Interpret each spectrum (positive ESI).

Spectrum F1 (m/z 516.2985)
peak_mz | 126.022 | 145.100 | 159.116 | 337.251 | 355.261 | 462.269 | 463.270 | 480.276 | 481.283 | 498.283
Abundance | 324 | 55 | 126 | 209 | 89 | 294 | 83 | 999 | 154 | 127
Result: Main product ions: 480.276 C26H42NO5S+, 337.251 C24H33O+, 126.022 C2H8NO3S+. Formula C26H45NO7S, ion [M+H]+. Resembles taurohyocholic acid (CC(CCC(=O)NCCS(=O)(=O)O)C1CCC2C3C(O)C(O)C4CC(O)CCC4(C)C3CCC12C) but not peak for peak; possibly an isomer. Alternative with the same formula: Taurocholic acid (CC(CCC(=O)NCCS(=O)(=O)O)C1CCC2C3C(O)CC4CC(O)CCC4(C)C3CC(O)C12C). RT = 4.0 min

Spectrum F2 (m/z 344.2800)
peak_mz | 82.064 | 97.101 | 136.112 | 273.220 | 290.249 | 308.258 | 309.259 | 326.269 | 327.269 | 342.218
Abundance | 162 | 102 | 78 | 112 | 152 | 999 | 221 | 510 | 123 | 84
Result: Assigned ions: 326.269 C19H36NO3+, 308.258 C19H34NO2+. Ion formula C19H38NO4+; adduct and structure open. RT = 4.1 min

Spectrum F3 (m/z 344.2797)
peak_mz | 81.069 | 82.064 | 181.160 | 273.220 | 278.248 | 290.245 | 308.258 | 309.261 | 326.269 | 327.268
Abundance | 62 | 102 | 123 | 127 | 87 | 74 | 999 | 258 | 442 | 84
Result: Fragments: 326.269 C19H36NO3+, 308.258 C19H34NO2+, 273.220 C19H29O+. Ion formula C19H38NO4+; adduct and structure open. RT = 4.1 min

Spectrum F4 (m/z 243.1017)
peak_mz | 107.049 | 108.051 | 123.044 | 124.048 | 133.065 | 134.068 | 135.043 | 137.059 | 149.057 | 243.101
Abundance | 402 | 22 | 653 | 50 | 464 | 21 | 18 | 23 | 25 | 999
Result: Main product ions: 137.059 C8H9O2+, 133.065 C9H9O+, 123.044 C7H7O2+, 107.049 C7H7O+. Putatively Equol (C15H14O3, [M+H]+): Oc1ccc(C2COc3cc(O)ccc3C2)cc1. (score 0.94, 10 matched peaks). RT = 4.3 min

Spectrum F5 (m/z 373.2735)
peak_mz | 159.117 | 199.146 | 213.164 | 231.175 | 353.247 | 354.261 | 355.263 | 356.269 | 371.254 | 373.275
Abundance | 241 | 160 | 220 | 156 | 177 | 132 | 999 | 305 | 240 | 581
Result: Ion formula C24H37O3+; adduct and structure open. RT = 4.4 min

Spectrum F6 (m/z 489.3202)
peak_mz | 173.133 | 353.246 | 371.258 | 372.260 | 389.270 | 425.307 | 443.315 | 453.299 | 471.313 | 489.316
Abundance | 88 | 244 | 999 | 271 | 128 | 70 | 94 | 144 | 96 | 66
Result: Assigned ions: 453.299 C29H41O4+, 443.315 C28H43O4+, 371.258 C24H35O3+, 353.246 C24H33O2+. Ion formula C29H45O6+; adduct and structure open. RT = 4.5 min

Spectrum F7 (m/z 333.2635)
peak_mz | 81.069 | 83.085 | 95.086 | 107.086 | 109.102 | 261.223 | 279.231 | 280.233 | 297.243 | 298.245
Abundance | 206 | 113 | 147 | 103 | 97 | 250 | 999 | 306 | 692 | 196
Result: Main product ions: 297.243 C18H33O3+, 279.231 C18H31O2+. Likely formula C18H36O5 ([M+H]+, ion C18H37O5+). Class: Fatty Acyls. RT = 4.7 min

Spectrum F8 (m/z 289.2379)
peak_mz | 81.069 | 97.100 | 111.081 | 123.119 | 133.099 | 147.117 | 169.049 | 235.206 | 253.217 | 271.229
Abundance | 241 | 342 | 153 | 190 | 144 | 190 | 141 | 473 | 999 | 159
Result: Fragment formulas: 253.217 C16H29O2+, 235.206 C16H27O+, 147.117 C11H15+, 111.081 C7H11O+, 81.069 C6H9+. Ion formula C16H33O4+; adduct and structure open. RT = 5.0 min

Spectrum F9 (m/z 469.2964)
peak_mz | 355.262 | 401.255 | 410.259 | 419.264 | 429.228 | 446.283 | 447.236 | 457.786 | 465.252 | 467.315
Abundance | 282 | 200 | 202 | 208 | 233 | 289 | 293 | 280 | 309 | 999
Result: Unassigned. RT = 5.0 min

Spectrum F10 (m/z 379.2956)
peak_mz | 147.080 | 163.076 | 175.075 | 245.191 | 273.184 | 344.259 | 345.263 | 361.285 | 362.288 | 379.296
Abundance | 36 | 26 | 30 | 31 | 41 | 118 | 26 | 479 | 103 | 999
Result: Tentative composition C22H39N2O3+. RT = 5.1 min

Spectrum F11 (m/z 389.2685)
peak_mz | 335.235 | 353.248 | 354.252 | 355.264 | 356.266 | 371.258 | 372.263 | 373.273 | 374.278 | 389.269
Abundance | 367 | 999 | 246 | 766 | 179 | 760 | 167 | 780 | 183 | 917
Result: Ion formula C24H37O4+; adduct and structure open. RT = 5.1 min

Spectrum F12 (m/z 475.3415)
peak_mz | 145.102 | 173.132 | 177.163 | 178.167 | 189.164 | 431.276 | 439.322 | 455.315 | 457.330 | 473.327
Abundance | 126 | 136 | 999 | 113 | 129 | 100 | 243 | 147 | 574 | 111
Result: Likely formula C29H46O5 ([M+H]+, ion C29H47O5+). RT = 5.2 min

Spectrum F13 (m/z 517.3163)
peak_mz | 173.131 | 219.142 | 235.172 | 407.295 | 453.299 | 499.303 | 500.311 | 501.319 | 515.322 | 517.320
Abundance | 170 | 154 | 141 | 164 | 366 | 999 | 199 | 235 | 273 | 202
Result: Fragment formulas: 499.303 C30H43O6+, 453.299 C29H41O4+, 407.295 C28H39O2+. Ion formula C30H45O7+; adduct and structure open. RT = 5.3 min

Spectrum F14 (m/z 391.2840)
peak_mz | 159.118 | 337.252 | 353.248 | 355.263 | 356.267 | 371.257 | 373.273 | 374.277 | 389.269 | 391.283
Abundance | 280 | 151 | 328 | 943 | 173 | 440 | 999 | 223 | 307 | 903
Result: Ion formula C24H39O4+; adduct and structure open. RT = 5.4 min

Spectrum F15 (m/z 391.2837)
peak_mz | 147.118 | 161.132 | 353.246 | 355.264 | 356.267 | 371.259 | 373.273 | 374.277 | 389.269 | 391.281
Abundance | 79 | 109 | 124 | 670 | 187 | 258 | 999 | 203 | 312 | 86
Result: Ion formula C24H39O4+; adduct and structure open. Class: Steroids and steroid derivatives. RT = 5.5 min

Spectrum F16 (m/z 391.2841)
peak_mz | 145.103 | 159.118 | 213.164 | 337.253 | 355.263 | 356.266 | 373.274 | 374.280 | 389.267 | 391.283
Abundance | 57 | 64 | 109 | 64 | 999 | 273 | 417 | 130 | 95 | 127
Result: Ion formula C24H39O4+; adduct and structure open. RT = 5.6 min

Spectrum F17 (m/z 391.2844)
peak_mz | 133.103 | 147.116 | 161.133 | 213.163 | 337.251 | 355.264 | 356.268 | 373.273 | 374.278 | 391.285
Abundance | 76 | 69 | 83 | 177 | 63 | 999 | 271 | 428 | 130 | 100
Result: Fragments: 373.273 C24H37O3+, 355.264 C24H35O2+, 213.163 C16H21+. Ion formula C24H39O4+; adduct and structure open. Class: Steroids and steroid derivatives. RT = 5.6 min

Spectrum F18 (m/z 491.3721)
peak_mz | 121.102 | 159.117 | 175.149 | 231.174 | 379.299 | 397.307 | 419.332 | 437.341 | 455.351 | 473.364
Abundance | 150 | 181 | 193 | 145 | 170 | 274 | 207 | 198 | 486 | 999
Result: Main product ions: 473.364 C30H49O4+, 455.351 C30H47O3+, 419.332 C30H43O+. Ion formula C30H51O5+; adduct and structure open. RT = 5.6 min

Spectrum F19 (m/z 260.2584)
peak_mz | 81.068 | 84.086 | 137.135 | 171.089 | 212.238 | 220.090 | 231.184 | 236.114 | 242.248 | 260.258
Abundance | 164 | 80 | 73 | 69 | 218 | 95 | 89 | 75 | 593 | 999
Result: Ion formula C15H34NO2+; adduct and structure open. RT = 5.7 min

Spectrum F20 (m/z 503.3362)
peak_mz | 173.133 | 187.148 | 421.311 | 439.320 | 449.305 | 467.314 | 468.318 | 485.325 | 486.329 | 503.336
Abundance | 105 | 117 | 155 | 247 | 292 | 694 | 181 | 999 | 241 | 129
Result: Fragments: 485.325 C30H45O5+, 467.314 C30H43O4+, 449.305 C30H41O3+, 439.320 C29H43O3+. Ion formula C30H47O6+; adduct and structure open. RT = 5.7 min

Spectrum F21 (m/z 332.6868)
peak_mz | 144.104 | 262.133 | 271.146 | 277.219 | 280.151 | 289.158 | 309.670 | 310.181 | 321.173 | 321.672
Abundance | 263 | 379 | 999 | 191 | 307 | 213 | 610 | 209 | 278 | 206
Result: No confident match or formula. RT = 5.7 min

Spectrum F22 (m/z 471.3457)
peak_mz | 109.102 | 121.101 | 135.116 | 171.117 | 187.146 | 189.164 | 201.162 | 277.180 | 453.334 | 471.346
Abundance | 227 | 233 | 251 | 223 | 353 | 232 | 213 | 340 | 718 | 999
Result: Fragments: 453.334 C30H45O3+, 277.180 C17H25O3+, 135.116 C10H15+, 121.101 C9H13+. Ion formula C30H47O4+; adduct and structure open. RT = 5.8 min

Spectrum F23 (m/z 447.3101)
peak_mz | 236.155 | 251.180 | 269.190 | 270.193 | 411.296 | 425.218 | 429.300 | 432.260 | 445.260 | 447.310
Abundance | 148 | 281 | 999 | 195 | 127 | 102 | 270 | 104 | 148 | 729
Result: Ion formula C27H43O5+; adduct and structure open. RT = 5.9 min

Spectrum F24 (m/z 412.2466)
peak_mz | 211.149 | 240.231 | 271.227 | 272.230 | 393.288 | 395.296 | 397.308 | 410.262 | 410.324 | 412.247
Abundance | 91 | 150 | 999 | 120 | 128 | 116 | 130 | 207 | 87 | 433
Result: LPE 13:0, C18H38NO7P, [M+H]+; lysophosphatidylethanolamine by its class-specific fragments. RT = 6.0 min

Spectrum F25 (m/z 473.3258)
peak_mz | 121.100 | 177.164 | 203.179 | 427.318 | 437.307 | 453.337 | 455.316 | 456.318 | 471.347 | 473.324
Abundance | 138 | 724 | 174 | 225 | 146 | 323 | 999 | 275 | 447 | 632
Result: Assigned ions: 455.316 C29H43O4+, 427.318 C28H43O3+, 177.164 C13H21+. Ion formula C29H45O5+; adduct and structure open. RT = 6.0 min

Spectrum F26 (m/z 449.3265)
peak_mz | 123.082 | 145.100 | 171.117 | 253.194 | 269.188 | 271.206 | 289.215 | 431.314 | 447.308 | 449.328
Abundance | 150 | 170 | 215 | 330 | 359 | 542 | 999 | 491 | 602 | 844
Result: Ion formula C27H45O5+; adduct and structure open. Class: Steroids and steroid derivatives. RT = 6.0 min

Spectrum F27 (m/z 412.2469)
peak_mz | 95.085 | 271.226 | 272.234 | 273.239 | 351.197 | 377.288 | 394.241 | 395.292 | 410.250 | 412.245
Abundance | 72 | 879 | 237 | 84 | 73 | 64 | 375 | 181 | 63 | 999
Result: lysophosphatidylethanolamine; LPE 13:0; C18H38NO7P; [M+H]+. RT = 6.0 min

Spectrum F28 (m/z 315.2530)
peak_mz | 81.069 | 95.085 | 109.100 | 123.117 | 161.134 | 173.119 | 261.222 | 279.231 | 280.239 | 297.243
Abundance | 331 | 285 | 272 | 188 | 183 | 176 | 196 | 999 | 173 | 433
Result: Assigned ions: 297.243 C18H33O3+, 279.231 C18H31O2+, 95.085 C7H11+, 81.069 C6H9+. Ion formula C18H35O4+; adduct and structure open. Possibly formed in the source. RT = 6.0 min

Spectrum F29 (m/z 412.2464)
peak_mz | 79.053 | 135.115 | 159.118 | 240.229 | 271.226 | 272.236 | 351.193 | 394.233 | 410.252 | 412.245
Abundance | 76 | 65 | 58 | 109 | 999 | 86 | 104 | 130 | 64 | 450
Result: Lipid: LPE 13:0 (C18H38NO7P, [M+H]+). RT = 6.1 min

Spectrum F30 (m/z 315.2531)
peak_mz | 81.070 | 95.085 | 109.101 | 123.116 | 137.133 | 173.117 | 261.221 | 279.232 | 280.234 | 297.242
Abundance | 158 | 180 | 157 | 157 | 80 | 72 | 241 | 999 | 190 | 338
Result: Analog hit: FA 18:2;O | [M+H]+ | delta +18.0106 | +H2O. That gives C18H35O4+. The formula is firmer than the structure. RT = 6.1 min

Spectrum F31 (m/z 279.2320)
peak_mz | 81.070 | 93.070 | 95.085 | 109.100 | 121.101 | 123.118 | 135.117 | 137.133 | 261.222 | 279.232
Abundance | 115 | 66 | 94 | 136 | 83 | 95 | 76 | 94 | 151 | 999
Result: Ion formula C18H31O2+; adduct and structure open. RT = 6.1 min

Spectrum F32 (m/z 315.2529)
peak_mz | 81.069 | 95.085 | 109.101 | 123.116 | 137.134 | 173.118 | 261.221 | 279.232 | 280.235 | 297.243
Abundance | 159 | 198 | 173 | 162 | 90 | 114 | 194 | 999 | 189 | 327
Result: Fragments: 297.243 C18H33O3+, 279.232 C18H31O2+. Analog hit: 1beta,3alpha,7alpha-Trihydroxy-5beta-cholan-24-oic Acid | CC(CCC(=O)O)C1CCC2C3C(O)CC4CC(O)CC(O)C4(C)C3CCC12C | [M+H-H2O]+ | delta -76.0313 | -C6H4. Ion formula C18H35O4+. The formula is firmer than the structure. RT = 6.1 min

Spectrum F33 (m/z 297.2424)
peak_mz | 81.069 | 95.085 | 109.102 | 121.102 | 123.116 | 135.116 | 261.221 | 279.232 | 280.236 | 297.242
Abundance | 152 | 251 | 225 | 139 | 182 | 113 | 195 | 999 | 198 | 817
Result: Ion formula C18H33O3+; adduct and structure open. RT = 6.1 min

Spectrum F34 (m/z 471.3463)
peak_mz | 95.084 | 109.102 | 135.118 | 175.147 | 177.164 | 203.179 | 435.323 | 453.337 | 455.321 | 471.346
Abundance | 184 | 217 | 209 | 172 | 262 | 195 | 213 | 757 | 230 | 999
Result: Ion formula C30H47O4+; adduct and structure open. RT = 6.1 min

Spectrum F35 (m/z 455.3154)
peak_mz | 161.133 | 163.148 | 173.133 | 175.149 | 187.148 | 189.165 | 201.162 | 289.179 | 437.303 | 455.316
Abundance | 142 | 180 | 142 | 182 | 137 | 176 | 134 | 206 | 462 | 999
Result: Peaks explained: 437.303 C29H41O3+, 289.179 C18H25O3+, 175.149 C13H19+, 163.148 C12H19+. Ion formula C29H43O4+; adduct and structure open. RT = 6.2 min

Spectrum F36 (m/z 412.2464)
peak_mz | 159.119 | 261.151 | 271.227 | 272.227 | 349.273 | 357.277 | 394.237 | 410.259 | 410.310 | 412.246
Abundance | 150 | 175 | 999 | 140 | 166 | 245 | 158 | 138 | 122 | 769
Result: Peaks explained: 394.237 C18H37NO6P+, 271.227 C16H31O3+. Fragments are those of a lysophosphatidylethanolamine. Mass fits LPE 13:0, C18H38NO7P, as [M+H]+. RT = 6.2 min

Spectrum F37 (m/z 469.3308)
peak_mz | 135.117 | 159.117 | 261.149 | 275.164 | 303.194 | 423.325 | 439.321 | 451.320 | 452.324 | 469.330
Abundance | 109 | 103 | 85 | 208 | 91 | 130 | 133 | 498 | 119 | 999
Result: Peaks explained: 451.320 C30H43O3+, 439.321 C29H43O3+, 423.325 C29H43O2+, 275.164 C17H23O3+, 159.117 C12H15+, 135.117 C10H15+. Ion formula C30H45O4+; adduct and structure open. RT = 6.2 min

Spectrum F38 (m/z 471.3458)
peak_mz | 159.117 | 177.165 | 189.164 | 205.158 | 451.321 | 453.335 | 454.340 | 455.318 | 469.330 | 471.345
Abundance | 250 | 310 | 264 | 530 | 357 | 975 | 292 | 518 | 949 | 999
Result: Ion formula C30H47O4+; adduct and structure open. RT = 6.3 min

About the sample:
Source: Mus musculus
Mass spectrometer: maXis
Study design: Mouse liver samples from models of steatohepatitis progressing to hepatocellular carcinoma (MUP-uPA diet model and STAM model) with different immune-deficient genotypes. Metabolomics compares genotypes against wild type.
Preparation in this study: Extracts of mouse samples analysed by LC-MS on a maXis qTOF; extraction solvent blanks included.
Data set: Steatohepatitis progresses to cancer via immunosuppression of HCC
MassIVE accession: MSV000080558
